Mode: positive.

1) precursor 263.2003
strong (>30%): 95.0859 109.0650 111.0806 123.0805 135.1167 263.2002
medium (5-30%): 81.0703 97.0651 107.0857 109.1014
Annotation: Ion formula C17H27O2+; adduct and structure open. Estimated probability 1.00. Eluted at 6.0 min.
Assigned peaks: m/z 81.0703 C6H9+ loss of C11H18O2; m/z 95.0859 C7H11+ loss of C10H16O2; m/z 97.0651 C6H9O+ loss of C11H18O; m/z 107.0857 C8H11+ loss of C9H16O2; m/z 109.0650 C7H9O+ loss of C10H18O; m/z 109.1014 C8H13+ loss of C9H14O2; m/z 111.0806 C7H11O+ loss of C10H16O; m/z 123.0805 C8H11O+ loss of C9H16O; m/z 263.2002 precursor

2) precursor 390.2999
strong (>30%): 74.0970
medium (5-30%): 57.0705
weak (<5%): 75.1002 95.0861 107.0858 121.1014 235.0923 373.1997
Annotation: Ion formula C24H40NO3+; adduct and structure open. Estimated probability 0.99. Eluted at 6.0 min.
Assigned peaks: m/z 57.0705 C4H9+; m/z 74.0970 C4H12N+

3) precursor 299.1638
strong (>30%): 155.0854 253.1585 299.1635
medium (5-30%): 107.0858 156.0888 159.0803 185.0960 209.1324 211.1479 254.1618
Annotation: Ion formula C19H23O3+; adduct and structure open. Estimated probability 1.00. Eluted at 6.0 min.
Assigned peaks: m/z 107.0858 C8H11+ loss of C11H12O3; m/z 155.0854 C12H11+ loss of C7H12O3; m/z 159.0803 C11H11O+ loss of C8H12O2; m/z 185.0960 C13H13O+ loss of C6H10O2; m/z 209.1324 C16H17+ loss of C3H6O3; m/z 211.1479 C16H19+ loss of C3H4O3; m/z 253.1585 C18H21O+ loss of CH2O2; m/z 299.1635 precursor

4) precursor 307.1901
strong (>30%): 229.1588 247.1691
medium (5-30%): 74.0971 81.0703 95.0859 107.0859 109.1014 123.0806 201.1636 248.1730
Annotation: Ion C18H27O4+, likely [M+H]+ of C18H26O4; structure open. Estimated probability 0.93. Eluted at 5.9 min.
Assigned peaks: m/z 81.0703 C6H9+; m/z 95.0859 C7H11+; m/z 107.0859 C8H11+; m/z 109.1014 C8H13+ loss of C10H14O4; m/z 123.0806 C8H11O+ loss of C10H16O3; m/z 201.1636 C15H21+ loss of C3H6O4; m/z 229.1588 C16H21O+ loss of C2H6O3; m/z 247.1691 C16H23O2+ loss of C2H4O2
Possible structures for C18H26O4 [M+H]+ (probability): CC(=O)OC1C(=O)C2(C)C(C)=CCCC2C(C)(CC=O)C1C (0.14); CC(=O)OC1CC2(C)OC3C=C(C)CCC3(C)C1(C)C21CO1 (0.04); CC(=O)OC1CCC2(C)C3(C)CCC(C)=CC3OC1C21CO1 (0.04); CC(=O)OCC1=CCC(C)(C)C(=O)C(C)CC(C)=CC(=O)C1 (0.03); CC(=O)OC1CCC2(C)C3=CC(=O)OC3(C)CCC2C1(C)C (0.03); none of these (0.72)

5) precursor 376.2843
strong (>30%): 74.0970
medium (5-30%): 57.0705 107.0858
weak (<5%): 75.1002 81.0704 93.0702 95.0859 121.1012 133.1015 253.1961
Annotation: Ion formula C23H38NO3+; adduct and structure open. Estimated probability 0.99. Eluted at 6.0 min.
Assigned peaks: m/z 57.0705 C4H9+; m/z 74.0970 C4H12N+; m/z 95.0859 C7H11+; m/z 107.0858 C8H11+

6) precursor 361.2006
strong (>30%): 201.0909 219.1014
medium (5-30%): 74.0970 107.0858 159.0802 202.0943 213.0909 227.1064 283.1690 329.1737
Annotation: Ion formula C21H29O5+; adduct and structure open. Likely class: Prenol lipids. Estimated probability 1.00. Eluted at 5.9 min.
Assigned peaks: m/z 107.0858 C8H11+; m/z 159.0802 C11H11O+; m/z 201.0909 C13H13O2+ loss of C8H16O3; m/z 213.0909 C14H13O2+ loss of C7H16O3; m/z 219.1014 C13H15O3+ loss of C8H14O2; m/z 227.1064 C15H15O2+ loss of C6H14O3; m/z 283.1690 C19H23O2+ loss of C2H6O3

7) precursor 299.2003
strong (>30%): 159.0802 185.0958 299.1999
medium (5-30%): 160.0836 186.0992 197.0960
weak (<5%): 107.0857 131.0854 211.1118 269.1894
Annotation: Ion formula C20H27O2+; adduct and structure open. Estimated probability 1.00. Eluted at 6.0 min.
Assigned peaks: m/z 159.0802 C11H11O+ loss of C9H16O; m/z 185.0958 C13H13O+ loss of C7H14O; m/z 197.0960 C14H13O+ loss of C6H14O; m/z 211.1118 C15H15O+ loss of C5H12O; m/z 299.1999 precursor

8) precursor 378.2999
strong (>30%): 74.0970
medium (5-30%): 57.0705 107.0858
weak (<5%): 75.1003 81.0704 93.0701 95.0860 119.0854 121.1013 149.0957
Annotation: Ion formula C23H40NO3+; adduct and structure open. Estimated probability 0.97. Eluted at 6.0 min.
Assigned peaks: m/z 57.0705 C4H9+; m/z 81.0704 C6H9+; m/z 107.0858 C8H11+

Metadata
Source given for the study: environmental samples
Instrument: Q Exactive HF
Preparation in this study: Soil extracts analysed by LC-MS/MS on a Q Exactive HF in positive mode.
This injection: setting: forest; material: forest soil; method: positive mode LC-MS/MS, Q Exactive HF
Project: Tuebingen Forest Soil Meta-Metabolome
Tags: Soil, Meta-Metabolome
